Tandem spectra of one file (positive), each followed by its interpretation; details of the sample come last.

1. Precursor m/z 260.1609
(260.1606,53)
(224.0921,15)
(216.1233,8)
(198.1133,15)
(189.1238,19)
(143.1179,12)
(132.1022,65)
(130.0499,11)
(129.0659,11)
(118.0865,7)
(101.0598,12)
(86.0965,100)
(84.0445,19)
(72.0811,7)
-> C11H22N3O4+; most likely C11H21N3O4 as [M+H]+. No structure assigned. Estimated probability 0.97. RT = 1.0 min.
Fragment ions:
72.0811 = C4H10N+
84.0445 = C4H6NO+
86.0965 = C5H12N+
101.0598 = C5H9O2+
118.0865 = C5H12NO2+
129.0659 = C5H9N2O2+
130.0499 = C5H8NO3+
132.1022 = C6H14NO2+
143.1179 = C7H15N2O+
189.1238 = C8H17N2O3+
198.1133 = C10H16NO3+
216.1233 = C10H18NO4+
260.1606 = precursor

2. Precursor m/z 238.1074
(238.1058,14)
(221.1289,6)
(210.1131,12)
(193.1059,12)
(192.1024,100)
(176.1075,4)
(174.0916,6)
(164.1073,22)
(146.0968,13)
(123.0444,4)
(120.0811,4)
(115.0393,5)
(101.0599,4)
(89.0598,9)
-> C12H16NO4+; most likely C12H15NO4 as [M+H]+. No structure assigned. Estimated probability 0.74. RT = 1.3 min.
Fragment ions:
89.0598 = C4H9O2+
115.0393 = C5H7O3+
120.0811 = C8H10N+
123.0444 = C7H7O2+
146.0968 = C10H12N+
164.1073 = C10H14NO+
174.0916 = C11H12NO+
192.1024 = C11H14NO2+
210.1131 = C11H16NO3+
238.1058 = precursor
Structure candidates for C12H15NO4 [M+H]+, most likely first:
CC1OC(=O)Cn2c(C=O)ccc2C(O)C1C (0.05)
Cc1ccc(C=O)n1CCCCC(=O)C(=O)O (in silico) (0.05)
CC1OC(=O)C(n2c(C=O)ccc2CO)C1C (0.04)
none of these (0.86)

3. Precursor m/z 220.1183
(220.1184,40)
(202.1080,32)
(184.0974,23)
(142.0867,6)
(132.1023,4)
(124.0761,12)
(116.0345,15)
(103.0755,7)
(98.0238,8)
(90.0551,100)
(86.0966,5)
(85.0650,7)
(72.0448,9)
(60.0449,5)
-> C9H17NO5, seen as [M+H]+. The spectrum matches pantothenic acid, CC(C)(CO)C(O)C(=O)NCCC(=O)O (MSI level 2). Class: Organic oxygen compounds / Organooxygen compounds. RT = 0.6 min.
Fragment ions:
72.0448 = C3H6NO+
85.0650 = C5H9O+
86.0966 = C5H12N+
90.0551 = C3H8NO2+
98.0238 = C4H4NO2+
103.0755 = C5H11O2+
116.0345 = C4H6NO3+
124.0761 = C7H10NO+
142.0867 = C7H12NO2+
184.0974 = C9H14NO3+
202.1080 = C9H16NO4+
220.1184 = precursor

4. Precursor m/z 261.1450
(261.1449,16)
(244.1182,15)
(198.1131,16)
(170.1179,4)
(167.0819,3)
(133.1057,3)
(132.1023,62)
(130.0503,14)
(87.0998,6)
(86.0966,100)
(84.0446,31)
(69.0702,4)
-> Putatively gamma-Glutamylleucine (C11H20N2O5, [M+H]+): CC(C)CC(NC(=O)CCC(N)C(=O)O)C(=O)O Stereochemistry is not determined. (Organic acids and derivatives > Carboxylic acids and derivatives). RT = 1.0 min.
Fragment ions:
84.0446 = C4H6NO+
86.0966 = C5H12N+
130.0503 = C5H8NO3+
132.1023 = C6H14NO2+
170.1179 = C9H16NO2+
198.1131 = C10H16NO3+
244.1182 = C11H18NO5+
261.1449 = precursor

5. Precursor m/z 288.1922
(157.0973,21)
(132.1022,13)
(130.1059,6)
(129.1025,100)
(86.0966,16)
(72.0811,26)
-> C13H26N3O4+; most likely C13H25N3O4 as [M+H]+. No structure assigned. Likely class: Carboxylic acids and derivatives. Estimated probability 1.00. RT = 2.2 min.
Fragment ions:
72.0811 = C4H10N+
86.0966 = C5H12N+
129.1025 = C6H13N2O+
132.1022 = C6H14NO2+
157.0973 = C7H13N2O2+
Structure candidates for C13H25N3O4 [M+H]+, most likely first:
Gly-Val-Leu, CC(C)CC(NC(=O)C(NC(=O)CN)C(C)C)C(=O)O (0.32)
Gly-Val-Ile, CCC(C)C(NC(=O)C(NC(=O)CN)C(C)C)C(=O)O (0.07)
none of these (0.61)

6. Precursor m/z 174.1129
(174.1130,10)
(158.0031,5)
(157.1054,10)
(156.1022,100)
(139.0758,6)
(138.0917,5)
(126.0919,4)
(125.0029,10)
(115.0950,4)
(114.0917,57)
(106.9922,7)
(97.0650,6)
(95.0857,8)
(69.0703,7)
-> The ion is C8H16NO3+. Estimated probability 0.99. RT = 1.2 min.
Fragment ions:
69.0703 = C5H9+
95.0857 = C7H11+
97.0650 = C6H9O+
114.0917 = C6H12NO+
126.0919 = C7H12NO+
138.0917 = C8H12NO+
139.0758 = C8H11O2+
156.1022 = C8H14NO2+
174.1130 = precursor

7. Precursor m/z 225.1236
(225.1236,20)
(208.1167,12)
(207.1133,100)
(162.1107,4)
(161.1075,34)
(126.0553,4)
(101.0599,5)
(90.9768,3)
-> The ion is C11H17N2O3+. Estimated probability 1.00. RT = 1.0 min.
Fragment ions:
101.0599 = C5H9O2+
126.0553 = C6H8NO2+
161.1075 = C10H13N2+
207.1133 = C11H15N2O2+
225.1236 = precursor

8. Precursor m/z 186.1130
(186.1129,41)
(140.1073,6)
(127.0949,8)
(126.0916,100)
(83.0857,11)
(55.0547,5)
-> The ion is C9H16NO3+. Estimated probability 0.99. RT = 2.6 min.
Fragment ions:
55.0547 = C4H7+
83.0857 = C6H11+
126.0916 = C7H12NO+
140.1073 = C8H14NO+
186.1129 = precursor

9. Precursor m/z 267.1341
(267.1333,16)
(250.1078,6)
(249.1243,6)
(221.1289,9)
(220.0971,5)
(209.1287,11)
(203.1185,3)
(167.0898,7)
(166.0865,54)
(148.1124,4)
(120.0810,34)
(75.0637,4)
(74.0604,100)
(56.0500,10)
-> C13H18N2O4, seen as [M+H]+. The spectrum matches H-Thr-Phe-OH, CC(O)C(N)C(=O)NC(Cc1ccccc1)C(=O)O (MSI level 2). Class: Carboxylic acids and derivatives. RT = 1.1 min.
Fragment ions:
56.0500 = C3H6N+
74.0604 = C3H8NO+
120.0810 = C8H10N+ phenylalanine immonium
166.0865 = C9H12NO2+
203.1185 = C12H15N2O+
221.1289 = C12H17N2O2+
249.1243 = C13H17N2O3+
267.1333 = precursor

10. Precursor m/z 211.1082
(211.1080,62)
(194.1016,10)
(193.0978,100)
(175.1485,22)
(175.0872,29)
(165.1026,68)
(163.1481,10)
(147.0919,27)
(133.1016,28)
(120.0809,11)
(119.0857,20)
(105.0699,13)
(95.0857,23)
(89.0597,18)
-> C10H15N2O3+; most likely C10H14N2O3 as [M+H]+. No structure assigned. Estimated probability 0.92. RT = 1.6 min.
Fragment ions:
89.0597 = C4H9O2+
95.0857 = C7H11+
105.0699 = C8H9+
119.0857 = C9H11+
120.0809 = C8H10N+
147.0919 = C9H11N2+
165.1026 = C9H13N2O+
175.0872 = C10H11N2O+
193.0978 = C10H13N2O2+
211.1080 = precursor

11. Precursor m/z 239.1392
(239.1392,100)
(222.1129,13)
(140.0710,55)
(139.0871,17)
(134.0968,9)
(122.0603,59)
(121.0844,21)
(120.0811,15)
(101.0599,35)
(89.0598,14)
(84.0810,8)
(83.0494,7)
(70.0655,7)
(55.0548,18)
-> The ion is C12H19N2O3+. Estimated probability 0.98. RT = 0.6 min.
Fragment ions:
55.0548 = C4H7+
70.0655 = C4H8N+
83.0494 = C5H7O+
84.0810 = C5H10N+
101.0599 = C5H9O2+
120.0811 = C8H10N+
122.0603 = C7H8NO+
134.0968 = C9H12N+
139.0871 = C7H11N2O+
140.0710 = C7H10NO2+
222.1129 = C12H16NO3+
239.1392 = precursor

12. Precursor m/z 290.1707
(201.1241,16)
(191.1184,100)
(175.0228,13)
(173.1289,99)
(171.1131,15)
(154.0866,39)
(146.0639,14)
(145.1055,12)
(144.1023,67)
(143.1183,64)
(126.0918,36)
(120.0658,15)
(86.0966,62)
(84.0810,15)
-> C12H24N3O5+; most likely C12H23N3O5 as [M+H]+. No structure assigned. Estimated probability 0.98. RT = 0.6 min.
Fragment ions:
84.0810 = C5H10N+
86.0966 = C5H12N+
120.0658 = C4H10NO3+
126.0918 = C7H12NO+
143.1183 = C7H15N2O+
144.1023 = C7H14NO2+
154.0866 = C8H12NO2+
171.1131 = C8H15N2O2+
173.1289 = C8H17N2O2+
191.1184 = C11H15N2O+
201.1241 = C9H17N2O3+

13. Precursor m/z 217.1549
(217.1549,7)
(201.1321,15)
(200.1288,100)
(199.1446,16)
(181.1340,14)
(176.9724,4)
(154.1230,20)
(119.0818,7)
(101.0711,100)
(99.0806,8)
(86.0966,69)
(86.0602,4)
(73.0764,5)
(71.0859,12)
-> C10H21N2O3+; most likely C10H20N2O3 as [M+H]+. No structure assigned. Likely class: Carboxylic acids and derivatives. Estimated probability 0.98. RT = 1.1 min.
Fragment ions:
71.0859 = C5H11+
73.0764 = C3H9N2+
86.0602 = C4H8NO+
86.0966 = C5H12N+
99.0806 = C6H11O+
101.0711 = C4H9N2O+
119.0818 = C4H11N2O2+
154.1230 = C9H16NO+
181.1340 = C10H17N2O+
199.1446 = C10H19N2O2+
200.1288 = C10H18NO3+
217.1549 = precursor
Structure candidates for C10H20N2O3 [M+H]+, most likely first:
CCCCCC(=O)NC(CCN)C(=O)O (in silico) (0.21)
none of these (0.79)

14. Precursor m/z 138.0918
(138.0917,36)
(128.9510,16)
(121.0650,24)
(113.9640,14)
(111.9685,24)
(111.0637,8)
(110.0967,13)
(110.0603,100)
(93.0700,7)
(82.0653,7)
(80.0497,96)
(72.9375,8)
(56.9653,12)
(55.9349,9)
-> The ion is C8H12NO+. Estimated probability 0.95. RT = 2.3 min.
Fragment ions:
80.0497 = C5H6N+
82.0653 = C5H8N+
93.0700 = C7H9+
110.0603 = C6H8NO+
110.0967 = C7H12N+
121.0650 = C8H9O+
138.0917 = precursor

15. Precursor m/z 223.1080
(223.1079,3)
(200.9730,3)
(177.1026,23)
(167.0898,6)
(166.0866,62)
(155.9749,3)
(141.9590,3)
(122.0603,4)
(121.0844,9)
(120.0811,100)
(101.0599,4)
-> Putatively Glycyl-L-phenylalanine (C11H14N2O3, [M+H]+): NCC(=O)NC(Cc1ccccc1)C(=O)O. Compound class: Carboxylic acids and derivatives. RT = 1.0 min.
Fragment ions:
120.0811 = C8H10N+ phenylalanine immonium
166.0866 = C9H12NO2+
177.1026 = C10H13N2O+
223.1079 = precursor

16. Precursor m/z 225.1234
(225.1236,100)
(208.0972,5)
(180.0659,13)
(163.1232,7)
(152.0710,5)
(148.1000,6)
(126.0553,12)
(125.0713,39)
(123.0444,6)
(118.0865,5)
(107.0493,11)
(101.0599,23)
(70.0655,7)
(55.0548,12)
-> Tentative composition C11H17N2O3+. Estimated probability 0.85. RT = 0.7 min.
Fragment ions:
55.0548 = C4H7+
70.0655 = C4H8N+
101.0599 = C5H9O2+
107.0493 = C7H7O+
118.0865 = C5H12NO2+
123.0444 = C7H7O2+
125.0713 = C6H9N2O+
126.0553 = C6H8NO2+
148.1000 = C9H12N2+•
152.0710 = C8H10NO2+
163.1232 = C10H15N2+
180.0659 = C9H10NO3+
208.0972 = C11H14NO3+
225.1236 = precursor

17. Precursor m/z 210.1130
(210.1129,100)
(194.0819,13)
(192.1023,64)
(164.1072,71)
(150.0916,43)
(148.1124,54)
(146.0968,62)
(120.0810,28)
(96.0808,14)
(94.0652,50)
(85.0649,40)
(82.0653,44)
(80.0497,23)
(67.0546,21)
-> The ion is C11H16NO3+. Estimated probability 1.00. RT = 2.2 min.
Fragment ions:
67.0546 = C5H7+
80.0497 = C5H6N+
82.0653 = C5H8N+
85.0649 = C5H9O+
94.0652 = C6H8N+
96.0808 = C6H10N+
120.0810 = C8H10N+
146.0968 = C10H12N+
148.1124 = C10H14N+
150.0916 = C9H12NO+
164.1072 = C10H14NO+
192.1023 = C11H14NO2+
194.0819 = C10H12NO3+
210.1129 = precursor

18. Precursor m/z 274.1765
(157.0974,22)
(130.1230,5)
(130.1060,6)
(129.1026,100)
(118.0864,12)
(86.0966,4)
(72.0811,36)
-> C12H24N3O4+; most likely C12H23N3O4 as [M+H]+. No structure assigned. Estimated probability 0.99. RT = 0.8 min.
Fragment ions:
72.0811 = C4H10N+
86.0966 = C5H12N+
118.0864 = C5H12NO2+
129.1026 = C6H13N2O+
130.1230 = C7H16NO+
157.0974 = C7H13N2O2+
Structure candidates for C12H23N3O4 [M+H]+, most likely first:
Gly-Val-Val, CC(C)C(NC(=O)C(NC(=O)CN)C(C)C)C(=O)O (0.45)
Val-Gly-Val, CC(C)C(N)C(=O)NCC(=O)NC(C(=O)O)C(C)C (0.05)
none of these (0.50)

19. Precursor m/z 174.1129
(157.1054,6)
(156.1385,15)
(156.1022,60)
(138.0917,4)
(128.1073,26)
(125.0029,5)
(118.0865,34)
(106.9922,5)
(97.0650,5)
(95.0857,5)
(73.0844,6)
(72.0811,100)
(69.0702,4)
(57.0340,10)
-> C8H16NO3+; most likely C8H15NO3 as [M+H]+. No structure assigned. Estimated probability 0.95. RT = 2.1 min.
Fragment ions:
57.0340 = C3H5O+
69.0702 = C5H9+
72.0811 = C4H10N+
95.0857 = C7H11+
97.0650 = C6H9O+
118.0865 = C5H12NO2+
128.1073 = C7H14NO+
156.1022 = C8H14NO2+

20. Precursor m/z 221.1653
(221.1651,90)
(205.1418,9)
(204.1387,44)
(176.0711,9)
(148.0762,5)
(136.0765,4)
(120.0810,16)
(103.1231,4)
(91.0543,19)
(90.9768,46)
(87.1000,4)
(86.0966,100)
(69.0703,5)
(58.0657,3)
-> C13H21N2O+; most likely C13H20N2O as [M+H]+. No structure assigned. Likely class: Benzene and substituted derivatives. Estimated probability 0.98. RT = 1.8 min.
Fragment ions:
69.0703 = C5H9+
86.0966 = C5H12N+
91.0543 = C7H7+
103.1231 = C5H15N2+
120.0810 = C8H10N+
136.0765 = C8H10NO+
148.0762 = C9H10NO+
204.1387 = C13H18NO+
221.1651 = precursor
Structure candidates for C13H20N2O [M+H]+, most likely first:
N-(5-aminopentyl)-2-phenylacetamide, NCCCCCNC(=O)Cc1ccccc1 (in silico) (0.23)
none of these (0.77)

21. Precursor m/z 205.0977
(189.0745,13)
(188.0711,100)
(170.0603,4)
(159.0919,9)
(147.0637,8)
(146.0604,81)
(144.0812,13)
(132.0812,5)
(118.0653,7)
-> Tryptophan, C11H12N2O2, [M+H]+, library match (level 2). SMILES NC(Cc1c[nH]c2ccccc12)C(=O)O Could also be O=C(O)CNCc1c[nH]c2ccccc12. Belongs to Organoheterocyclic compounds / Indoles and derivatives. RT = 1.1 min.
Fragment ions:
118.0653 = C8H8N+
132.0812 = C9H10N+
144.0812 = C10H10N+
146.0604 = C9H8NO+
159.0919 = C10H11N2+
170.0603 = C11H8NO+
188.0711 = C11H10NO2+

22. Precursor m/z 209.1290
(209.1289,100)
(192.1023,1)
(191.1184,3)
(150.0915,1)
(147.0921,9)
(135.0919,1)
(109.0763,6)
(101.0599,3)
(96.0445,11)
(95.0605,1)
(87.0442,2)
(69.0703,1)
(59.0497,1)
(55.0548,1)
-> The ion is C11H17N2O2+. Estimated probability 0.94. RT = 1.4 min.
Fragment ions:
55.0548 = C4H7+
59.0497 = C3H7O+
69.0703 = C5H9+
87.0442 = C4H7O2+
95.0605 = C5H7N2+
96.0445 = C5H6NO+
101.0599 = C5H9O2+
109.0763 = C6H9N2+
135.0919 = C8H11N2+
147.0921 = C9H11N2+
150.0915 = C9H12NO+
191.1184 = C11H15N2O+
192.1023 = C11H14NO2+
209.1289 = precursor

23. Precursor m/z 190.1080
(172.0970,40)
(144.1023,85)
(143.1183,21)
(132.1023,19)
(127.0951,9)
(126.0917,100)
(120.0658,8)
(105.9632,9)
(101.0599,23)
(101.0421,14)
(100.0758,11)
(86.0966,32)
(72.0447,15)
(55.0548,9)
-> The ion is C8H16NO4+. Likely class: Carboxylic acids and derivatives. Estimated probability 1.00. RT = 0.6 min.
Fragment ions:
55.0548 = C4H7+
72.0447 = C3H6NO+
86.0966 = C5H12N+
100.0758 = C5H10NO+
101.0599 = C5H9O2+
120.0658 = C4H10NO3+
126.0917 = C7H12NO+
132.1023 = C6H14NO2+
144.1023 = C7H14NO2+
172.0970 = C8H14NO3+

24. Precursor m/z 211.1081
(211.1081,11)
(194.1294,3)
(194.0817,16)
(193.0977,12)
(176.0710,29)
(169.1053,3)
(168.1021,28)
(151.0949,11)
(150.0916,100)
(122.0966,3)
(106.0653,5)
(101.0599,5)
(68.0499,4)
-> The ion is C10H15N2O3+. Estimated probability 1.00. RT = 2.1 min.
Fragment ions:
101.0599 = C5H9O2+
106.0653 = C7H8N+
150.0916 = C9H12NO+
168.1021 = C9H14NO2+
176.0710 = C10H10NO2+
193.0977 = C10H13N2O2+
194.0817 = C10H12NO3+
211.1081 = precursor

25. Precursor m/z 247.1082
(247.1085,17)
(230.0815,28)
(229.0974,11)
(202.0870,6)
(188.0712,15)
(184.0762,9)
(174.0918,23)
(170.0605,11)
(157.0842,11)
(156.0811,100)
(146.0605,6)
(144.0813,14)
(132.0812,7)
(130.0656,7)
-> C13H15N2O3+; most likely C13H14N2O3 as [M+H]+. No structure assigned. Estimated probability 0.95. RT = 1.8 min.
Fragment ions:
130.0656 = C9H8N+
132.0812 = C9H10N+
144.0813 = C10H10N+
146.0605 = C9H8NO+
156.0811 = C11H10N+
170.0605 = C11H8NO+
174.0918 = C11H12NO+
184.0762 = C12H10NO+
188.0712 = C11H10NO2+
202.0870 = C12H12NO2+
229.0974 = C13H13N2O2+
230.0815 = C13H12NO3+
247.1085 = precursor
Structure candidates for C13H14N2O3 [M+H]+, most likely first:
O=C(O)C1Cc2c([nH]c3ccccc23)C(CO)N1 (0.43)
2-amino-5-(1H-indol-3-yl)-4-oxopentanoic acid, NC(CC(=O)Cc1c[nH]c2ccccc12)C(=O)O (0.04)
none of these (0.53)

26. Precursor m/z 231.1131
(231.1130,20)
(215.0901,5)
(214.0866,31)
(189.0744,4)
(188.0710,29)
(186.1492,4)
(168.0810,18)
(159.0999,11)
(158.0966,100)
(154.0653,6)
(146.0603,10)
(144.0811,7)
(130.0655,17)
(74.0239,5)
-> C13H14N2O2, seen as [M+H]+. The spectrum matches Tetrahydroharman-3-carboxylic acid, CC1NC(C(=O)O)Cc2c1[nH]c1ccccc21 (MSI level 2). Compound class: Alkaloids and derivatives > Harmala alkaloids. RT = 2.4 min.
Fragment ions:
74.0239 = C2H4NO2+
130.0655 = C9H8N+ indolylmethyl (quinolinium)
144.0811 = C10H10N+
146.0603 = C9H8NO+
154.0653 = C11H8N+
158.0966 = C11H12N+
168.0810 = C12H10N+
188.0710 = C11H10NO2+
214.0866 = C13H12NO2+
231.1130 = precursor

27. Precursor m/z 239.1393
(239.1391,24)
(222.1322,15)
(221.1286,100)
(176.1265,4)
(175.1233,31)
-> C12H19N2O3+; most likely C12H18N2O3 as [M+H]+. No structure assigned. Estimated probability 0.82. RT = 2.3 min.
Fragment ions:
175.1233 = C11H15N2+
221.1286 = C12H17N2O2+
239.1391 = precursor

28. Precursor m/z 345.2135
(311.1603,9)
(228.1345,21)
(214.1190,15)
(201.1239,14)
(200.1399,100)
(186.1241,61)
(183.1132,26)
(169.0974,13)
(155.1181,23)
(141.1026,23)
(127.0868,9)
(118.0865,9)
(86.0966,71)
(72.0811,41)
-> C15H29N4O5+; most likely C15H28N4O5 as [M+H]+. No structure assigned. Estimated probability 0.99. RT = 2.1 min.
Fragment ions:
72.0811 = C4H10N+
86.0966 = C5H12N+
118.0865 = C5H12NO2+
127.0868 = C6H11N2O+
141.1026 = C7H13N2O+
155.1181 = C8H15N2O+
169.0974 = C8H13N2O2+
183.1132 = C9H15N2O2+
186.1241 = C8H16N3O2+
200.1399 = C9H18N3O2+
201.1239 = C9H17N2O3+
214.1190 = C9H16N3O3+
228.1345 = C10H18N3O3+

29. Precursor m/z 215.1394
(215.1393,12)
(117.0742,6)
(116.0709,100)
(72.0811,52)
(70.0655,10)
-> Neutral formula C10H18N2O3 ([M+H]+); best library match Valylproline, SMILES O=C(O)C1CCCN1C(=O)C(N)C(C)C. Compound class: Organic acids and derivatives / Carboxylic acids and derivatives. RT = 0.6 min.
Fragment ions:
70.0655 = C4H8N+ pyrrolinium (proline/pyrrolidine immonium)
72.0811 = C4H10N+ valine immonium
116.0709 = C5H10NO2+
215.1393 = precursor

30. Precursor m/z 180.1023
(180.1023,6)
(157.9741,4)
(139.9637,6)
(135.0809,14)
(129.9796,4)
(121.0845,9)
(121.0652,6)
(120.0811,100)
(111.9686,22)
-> C10H13NO2, seen as [M+H]+; assigned to Methyl l-phenylalaninate, COC(=O)C(N)Cc1ccccc1. Likely class: Carboxylic acids and derivatives. Estimated probability 0.98. RT = 1.5 min.
Fragment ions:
120.0811 = C8H10N+ phenylalanine immonium
121.0652 = C8H9O+
135.0809 = C9H11O+
180.1023 = precursor
Structure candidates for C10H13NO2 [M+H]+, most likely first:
Methyl l-phenylalaninate, COC(=O)C(N)Cc1ccccc1 (0.98)
none of these (0.02)

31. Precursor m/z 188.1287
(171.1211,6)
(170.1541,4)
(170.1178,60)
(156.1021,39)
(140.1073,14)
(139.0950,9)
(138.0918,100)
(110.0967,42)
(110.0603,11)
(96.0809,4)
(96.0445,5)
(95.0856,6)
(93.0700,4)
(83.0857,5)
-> C9H18NO3+; most likely C9H17NO3 as [M+H]+. No structure assigned. Estimated probability 0.99. RT = 2.5 min.
Fragment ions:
83.0857 = C6H11+
95.0856 = C7H11+
96.0445 = C5H6NO+
96.0809 = C6H10N+
110.0603 = C6H8NO+
110.0967 = C7H12N+
138.0918 = C8H12NO+
140.1073 = C8H14NO+
156.1021 = C8H14NO2+
170.1178 = C9H16NO2+

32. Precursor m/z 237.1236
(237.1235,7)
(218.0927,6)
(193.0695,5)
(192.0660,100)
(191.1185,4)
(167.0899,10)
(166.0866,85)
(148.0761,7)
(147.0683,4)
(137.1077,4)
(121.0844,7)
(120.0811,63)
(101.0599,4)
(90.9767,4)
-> The ion is C12H17N2O3+. Likely class: Carboxylic acids and derivatives. Estimated probability 1.00. RT = 1.0 min.
Fragment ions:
120.0811 = C8H10N+
137.1077 = C8H13N2+
148.0761 = C9H10NO+
166.0866 = C9H12NO2+
192.0660 = C10H10NO3+
237.1235 = precursor
Structure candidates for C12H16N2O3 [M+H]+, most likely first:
Ala-phe, CC(N)C(=O)NC(Cc1ccccc1)C(=O)O (0.29)
2-(ethylcarbamoylamino)-3-phenylpropanoic acid, CCNC(=O)NC(Cc1ccccc1)C(=O)O (0.08)
beta-Ala-Phe, NCCC(=O)NC(Cc1ccccc1)C(=O)O (0.03)
none of these (0.60)

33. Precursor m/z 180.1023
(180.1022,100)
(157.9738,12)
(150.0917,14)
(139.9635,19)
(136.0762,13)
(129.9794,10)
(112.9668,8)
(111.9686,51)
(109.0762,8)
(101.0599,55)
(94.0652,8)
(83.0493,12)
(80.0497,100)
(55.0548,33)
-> The ion is C10H14NO2+. Estimated probability 0.99. RT = 1.0 min.
Fragment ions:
55.0548 = C4H7+
80.0497 = C5H6N+
83.0493 = C5H7O+
94.0652 = C6H8N+
101.0599 = C5H9O2+
136.0762 = C8H10NO+
150.0917 = C9H12NO+
180.1022 = precursor

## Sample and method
Species: Homo sapiens
Mass spectrometer: Q Exactive
Preparation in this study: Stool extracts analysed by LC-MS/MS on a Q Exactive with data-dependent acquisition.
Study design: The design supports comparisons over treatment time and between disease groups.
Material: feces
Time: week 2
Clinical group: inflammatory bowel disease
Data set: Untargeted Metabolomics Samples UCSD
